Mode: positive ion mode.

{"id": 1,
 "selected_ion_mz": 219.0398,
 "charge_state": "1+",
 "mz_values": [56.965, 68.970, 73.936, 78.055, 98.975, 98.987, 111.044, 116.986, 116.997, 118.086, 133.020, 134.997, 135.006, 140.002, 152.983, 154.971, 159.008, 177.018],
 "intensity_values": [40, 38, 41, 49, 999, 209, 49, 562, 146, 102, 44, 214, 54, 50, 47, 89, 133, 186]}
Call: No annotation. Elutes at 6.5 min. Energy setting: 40.

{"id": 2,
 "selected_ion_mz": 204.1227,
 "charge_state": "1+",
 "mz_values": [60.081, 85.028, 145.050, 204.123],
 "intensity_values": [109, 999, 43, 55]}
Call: Composition C9H18NO4+; not identified further. Likely class: Carboxylic acids and derivatives. (p = 1.00). Elutes at 7.8 min. Energy setting: 40.
Peak assignments: m/z 60.081 C3H10N+; m/z 85.028 C4H5O2+; m/z 145.050 C6H9O4+ (loss of C3H9N); m/z 204.123 precursor

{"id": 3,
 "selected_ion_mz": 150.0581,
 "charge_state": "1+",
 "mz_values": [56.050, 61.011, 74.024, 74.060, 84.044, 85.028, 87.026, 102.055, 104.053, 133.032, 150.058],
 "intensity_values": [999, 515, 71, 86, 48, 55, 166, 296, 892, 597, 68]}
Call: [M+H]+, C5H11NO2S, CSCCC(N)C(=O)O, Methionine [level 2]. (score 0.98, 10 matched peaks). Elutes at 7.6 min. Energy setting: 40.
Peak assignments: m/z 56.050 C3H6N+ (loss of C2H6O2S); m/z 61.011 C2H5S+ (loss of C3H7NO2); m/z 74.024 C2H4NO2+ (loss of C3H8S); m/z 74.060 C3H8NO+ (loss of C2H4OS); m/z 84.044 C4H6NO+ (loss of CH6OS); m/z 85.028 C4H5O2+ (loss of CH7NS); m/z 87.026 C4H7S+ (loss of CH5NO2); m/z 102.055 C4H8NO2+ (loss of CH4S); m/z 104.053 C4H10NS+ (loss of CH2O2); m/z 133.032 C5H9O2S+ (loss of NH3); m/z 150.058 precursor

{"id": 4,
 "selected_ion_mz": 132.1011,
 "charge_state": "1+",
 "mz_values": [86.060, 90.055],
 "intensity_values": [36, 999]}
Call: Ion C6H14NO2+, likely [M+H]+ of C6H13NO2; structure open. Likely class: Carboxylic acids and derivatives. (p = 0.97). Elutes at 8.5 min. Energy setting: 40.
Peak assignments: m/z 90.055 C3H8NO2+ (loss of C3H6)
Chance of each structure for C6H13NO2 [M+H]+: 2-(propan-2-ylamino)propanoic acid, CC(C)NC(C)C(=O)O: 5%; Leucine, CC(C)CC(N)C(=O)O: 5%; not listed: 90%

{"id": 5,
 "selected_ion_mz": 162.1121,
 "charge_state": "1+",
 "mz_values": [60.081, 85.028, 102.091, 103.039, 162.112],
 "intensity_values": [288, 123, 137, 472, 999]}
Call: Composition C7H16NO3+; not identified further. (p = 1.00). Elutes at 8.6 min. Energy setting: 40.
Peak assignments: m/z 60.081 C3H10N+; m/z 85.028 C4H5O2+ (loss of C3H11NO); m/z 102.091 C5H12NO+ (loss of C2H4O2); m/z 103.039 C4H7O3+ (loss of C3H9N); m/z 162.112 precursor

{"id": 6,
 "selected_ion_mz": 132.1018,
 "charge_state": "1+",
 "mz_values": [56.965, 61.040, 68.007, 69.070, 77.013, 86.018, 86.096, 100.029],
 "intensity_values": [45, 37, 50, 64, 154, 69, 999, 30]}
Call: Ion C6H14NO2+, likely [M+H]+ of C6H13NO2; structure open. Likely class: Carboxylic acids and derivatives. (p = 0.91). Elutes at 6.4 min. Energy setting: 40.
Peak assignments: m/z 69.070 C5H9+ (loss of CH5NO2); m/z 86.096 C5H12N+ (loss of CH2O2)
Chance of each structure for C6H13NO2 [M+H]+: Leucine, CC(C)CC(N)C(=O)O: 46%; Isoleucine, CCC(C)C(N)C(=O)O: 8%; Norleucine, CCCCC(N)C(=O)O: 3%; not listed: 43%

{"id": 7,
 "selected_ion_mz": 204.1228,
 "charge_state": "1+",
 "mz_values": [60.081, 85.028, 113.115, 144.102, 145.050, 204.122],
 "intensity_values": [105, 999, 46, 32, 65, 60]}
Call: Composition C9H18NO4+; not identified further. (p = 1.00). Elutes at 8.2 min. Energy setting: 40.
Peak assignments: m/z 60.081 C3H10N+; m/z 85.028 C4H5O2+; m/z 145.050 C6H9O4+ (loss of C3H9N); m/z 204.122 precursor

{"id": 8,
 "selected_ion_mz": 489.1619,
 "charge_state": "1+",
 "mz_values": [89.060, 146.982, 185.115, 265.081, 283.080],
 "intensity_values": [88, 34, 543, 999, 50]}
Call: Ion C16H36NaO11P2+, likely [M+Na]+ of C16H36O11P2; structure open. (p = 0.95). Elutes at 6.2 min. Energy setting: 40.
Peak assignments: m/z 89.060 C4H9O2+; m/z 185.115 C8H18NaO3+; m/z 265.081 C8H19NaO6P+
Chance of each structure for C16H36O11P2 [M+Na]+: CCCCOCCOCCOP(=O)(O)OP(=O)(O)OCCOCCOCCCC (in silico): 21%; not listed: 79%

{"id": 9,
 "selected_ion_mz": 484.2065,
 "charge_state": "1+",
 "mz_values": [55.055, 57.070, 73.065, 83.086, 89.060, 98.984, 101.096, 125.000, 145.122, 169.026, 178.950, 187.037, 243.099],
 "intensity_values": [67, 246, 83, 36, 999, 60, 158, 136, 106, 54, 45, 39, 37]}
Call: Ion C16H40NO11P2+, likely [M+NH4]+ of C16H36O11P2; structure open. Likely class: Organic phosphoric acids and derivatives. (p = 0.93). Elutes at 6.1 min. Energy setting: 40.
Peak assignments: m/z 55.055 C4H7+; m/z 57.070 C4H9+; m/z 73.065 C4H9O+; m/z 89.060 C4H9O2+; m/z 98.984 H4O4P+; m/z 101.096 C6H13O+; m/z 125.000 C2H6O4P+; m/z 145.122 C8H17O2+; m/z 169.026 C4H10O5P+
Chance of each structure for C16H36O11P2 [M+NH4]+: CCCCOCCOCCOP(=O)(O)OP(=O)(O)OCCOCCOCCCC (in silico): 21%; not listed: 79%

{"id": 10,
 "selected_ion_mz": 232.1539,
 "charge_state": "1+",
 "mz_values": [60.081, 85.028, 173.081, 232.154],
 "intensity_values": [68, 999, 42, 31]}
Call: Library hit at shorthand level: CAR 4:0 | C11H22NO4 | [M]+. The spectrum gives chain length, not branching or attachment site. Elutes at 7.1 min. Energy setting: 40.
Peak assignments: m/z 60.081 C3H10N+; m/z 85.028 C4H5O2+; m/z 173.081 C8H13O4+ (loss of C3H9N); m/z 232.154 precursor

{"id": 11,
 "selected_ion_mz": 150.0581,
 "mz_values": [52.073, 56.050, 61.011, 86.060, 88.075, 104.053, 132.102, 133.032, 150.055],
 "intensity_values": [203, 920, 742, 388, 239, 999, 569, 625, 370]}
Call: Unassigned. Elutes at 6.6 min. Energy setting: 40.

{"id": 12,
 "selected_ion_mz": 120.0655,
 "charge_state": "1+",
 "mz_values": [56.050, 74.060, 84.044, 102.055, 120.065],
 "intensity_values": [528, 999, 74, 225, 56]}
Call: Ion C4H10NO3+, likely [M+H]+ of C4H9NO3; structure open. (p = 1.00). Elutes at 8.7 min. Energy setting: 40.
Peak assignments: m/z 56.050 C3H6N+ (loss of CH2O2 + H2O); m/z 74.060 C3H8NO+ (loss of CH2O2); m/z 84.044 C4H6NO+ (loss of 2 H2O); m/z 102.055 C4H8NO2+ (loss of H2O); m/z 120.065 precursor
Chance of each structure for C4H9NO3 [M+H]+: threonine, CC(O)C(N)C(=O)O: 16%; not listed: 84%

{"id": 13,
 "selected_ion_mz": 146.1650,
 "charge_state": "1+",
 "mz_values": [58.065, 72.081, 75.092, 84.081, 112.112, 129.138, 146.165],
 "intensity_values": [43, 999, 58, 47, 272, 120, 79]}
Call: Neutral formula C7H19N3 ([M+H]+); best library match spermidine, SMILES NCCCCNCCCN. Isomers are not excluded. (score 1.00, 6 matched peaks). Elutes at 6.4 min. Energy setting: 40.
Peak assignments: m/z 58.065 C3H8N+ (loss of C4H12N2); m/z 72.081 C4H10N+ (*CCCCN); m/z 75.092 C3H11N2+ (loss of C4H9N); m/z 129.138 C7H17N2+ (loss of NH3); m/z 146.165 precursor

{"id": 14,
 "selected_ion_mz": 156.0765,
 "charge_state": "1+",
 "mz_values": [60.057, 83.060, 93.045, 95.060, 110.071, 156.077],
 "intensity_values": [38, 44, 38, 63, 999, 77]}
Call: Level 2: histidine | C6H9N3O2 | [M+H]+ | c1nc[nH]c1CC(N)C(=O)O. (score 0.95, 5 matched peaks). Elutes at 8.9 min. Energy setting: 40.
Peak assignments: m/z 83.060 C4H7N2+ (*Cc1cnc[nH]1); m/z 93.045 C5H5N2+ (loss of CH5NO2); m/z 95.060 C5H7N2+ (loss of CH3NO2); m/z 110.071 C5H8N3+ histidine immonium; m/z 156.077 precursor

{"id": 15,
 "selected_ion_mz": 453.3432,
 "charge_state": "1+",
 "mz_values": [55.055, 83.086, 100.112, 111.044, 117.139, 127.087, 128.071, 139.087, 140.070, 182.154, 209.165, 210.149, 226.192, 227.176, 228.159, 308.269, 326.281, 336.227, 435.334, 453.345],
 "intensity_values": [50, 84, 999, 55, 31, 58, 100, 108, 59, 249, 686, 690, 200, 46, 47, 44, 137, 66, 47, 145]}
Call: Composition C24H45N4O4+; not identified further. (p = 0.99). Elutes at 5.9 min. Energy setting: 40.
Peak assignments: m/z 55.055 C4H7+; m/z 83.086 C6H11+; m/z 100.112 C6H14N+; m/z 111.044 C6H7O2+; m/z 127.087 C6H11N2O+; m/z 128.071 C6H10NO2+; m/z 139.087 C7H11N2O+; m/z 140.070 C7H10NO2+; m/z 182.154 C11H20NO+; m/z 209.165 C12H21N2O+; m/z 210.149 C12H20NO2+; m/z 226.192 C12H24N3O+; m/z 227.176 C12H23N2O2+; m/z 228.159 C12H22NO3+; m/z 308.269 C18H34N3O+; m/z 326.281 C18H36N3O2+; m/z 435.334 C24H43N4O3+ (loss of H2O); m/z 453.345 precursor

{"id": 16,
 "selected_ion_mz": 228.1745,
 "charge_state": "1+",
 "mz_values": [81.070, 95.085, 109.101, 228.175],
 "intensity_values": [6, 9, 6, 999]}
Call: Composition C16H22N+; not identified further. (p = 0.98). Elutes at 6.0 min. Energy setting: 40.
Peak assignments: m/z 81.070 C6H9+; m/z 95.085 C7H11+; m/z 109.101 C8H13+; m/z 228.175 precursor

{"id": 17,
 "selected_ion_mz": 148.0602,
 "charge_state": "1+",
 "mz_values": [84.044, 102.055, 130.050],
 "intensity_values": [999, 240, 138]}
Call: Neutral formula C5H9NO4 ([M+H]+); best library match glutamic acid, SMILES NC(CCC(=O)O)C(=O)O. Elutes at 8.9 min. Energy setting: 40.
Peak assignments: m/z 84.044 C4H6NO+ (loss of CH2O2 + H2O); m/z 102.055 C4H8NO2+ (loss of CH2O2); m/z 130.050 C5H8NO3+ (loss of H2O)

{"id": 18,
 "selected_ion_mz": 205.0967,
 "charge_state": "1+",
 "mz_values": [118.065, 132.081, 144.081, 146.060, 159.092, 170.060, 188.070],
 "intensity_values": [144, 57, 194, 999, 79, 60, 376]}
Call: [M+H]+, C11H12N2O2, c1ccc2[nH]cc(CC(N)C(=O)O)c2c1, Tryptophan [level 2]. Elutes at 7.2 min. Energy setting: 40.
Peak assignments: m/z 118.065 C8H8N+ (*c1c[nH]c2ccccc12); m/z 132.081 C9H10N+ (*Cc1c[nH]c2ccccc12); m/z 144.081 C10H10N+ (loss of CH3NO2); m/z 146.060 C9H8NO+ (loss of C2H5NO); m/z 159.092 C10H11N2+ tryptophan immonium; m/z 170.060 C11H8NO+ (loss of H2O + NH3); m/z 188.070 C11H10NO2+ (loss of NH3)

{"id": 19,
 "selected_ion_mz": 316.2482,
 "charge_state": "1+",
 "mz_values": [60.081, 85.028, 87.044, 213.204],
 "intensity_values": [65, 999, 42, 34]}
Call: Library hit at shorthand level: CAR 10:0 | C17H33NO4 | [M+H]+. Branching and the place of the chain on the backbone are not determined. Elutes at 5.9 min. Energy setting: 40.
Peak assignments: m/z 60.081 C3H10N+; m/z 85.028 C4H5O2+

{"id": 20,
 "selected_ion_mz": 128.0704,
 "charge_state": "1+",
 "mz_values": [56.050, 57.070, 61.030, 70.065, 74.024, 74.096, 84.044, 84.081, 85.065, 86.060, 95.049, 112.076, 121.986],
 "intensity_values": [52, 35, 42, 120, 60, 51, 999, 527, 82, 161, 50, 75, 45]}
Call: Ion formula probably C6H10NO2+. (p = 0.78). Elutes at 6.9 min. Energy setting: 40.
Peak assignments: m/z 56.050 C3H6N+ (loss of C3H4O2); m/z 70.065 C4H8N+ (loss of C2H2O2); m/z 74.024 C2H4NO2+ (loss of C4H6); m/z 84.044 C4H6NO+ (loss of C2H4O); m/z 84.081 C5H10N+ (loss of CO2); m/z 85.065 C5H9O+ (loss of HNCO); m/z 86.060 C4H8NO+ (loss of C2H2O)

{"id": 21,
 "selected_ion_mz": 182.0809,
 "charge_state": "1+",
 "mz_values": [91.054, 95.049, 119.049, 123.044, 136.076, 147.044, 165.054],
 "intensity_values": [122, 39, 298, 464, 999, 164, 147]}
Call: Neutral formula C9H11NO3 ([M+H]+); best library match Tyrosine, SMILES NC(Cc1ccc(O)cc1)C(=O)O. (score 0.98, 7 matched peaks). Elutes at 7.9 min. Energy setting: 40.
Peak assignments: m/z 91.054 C7H7+ (loss of C2H5NO3); m/z 95.049 C6H7O+ (loss of C3H5NO2); m/z 119.049 C8H7O+ (loss of CH5NO2); m/z 123.044 C7H7O2+ (loss of C2H5NO); m/z 136.076 C8H10NO+ (loss of CH2O2); m/z 147.044 C9H7O2+ (loss of H2O + NH3); m/z 165.054 C9H9O3+ (loss of NH3)

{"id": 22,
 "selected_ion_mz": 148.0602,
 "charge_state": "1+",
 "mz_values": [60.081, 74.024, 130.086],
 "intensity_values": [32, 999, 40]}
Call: Ion C5H10NO4+, likely [M+H]+ of C5H9NO4; structure open. (p = 1.00). Elutes at 7.8 min. Energy setting: 40.
Peak assignments: m/z 74.024 C2H4NO2+ (loss of C3H6O2)
Chance of each structure for C5H9NO4 [M+H]+: threo-beta-Methylaspartic acid, CC(C(=O)O)C(N)C(=O)O: 49%; 5-Hydroxy-4-oxo-norvaline, NC(CC(=O)CO)C(=O)O: 22%; 2-amino-4-hydroxy-3-oxopentanoic acid, CC(O)C(=O)C(N)C(=O)O: 11%; COC(=O)CC(N)C(=O)O: 10%; not listed: 8%

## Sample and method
Sample origin: Mus musculus
Acquired on: Thermo Q Exactive Orbitrap
Treatment: arginase inhibitor CB-1158
Material: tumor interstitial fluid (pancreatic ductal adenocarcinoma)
Dose: 100 mg/kg
Time: 2 hours after treatment
Run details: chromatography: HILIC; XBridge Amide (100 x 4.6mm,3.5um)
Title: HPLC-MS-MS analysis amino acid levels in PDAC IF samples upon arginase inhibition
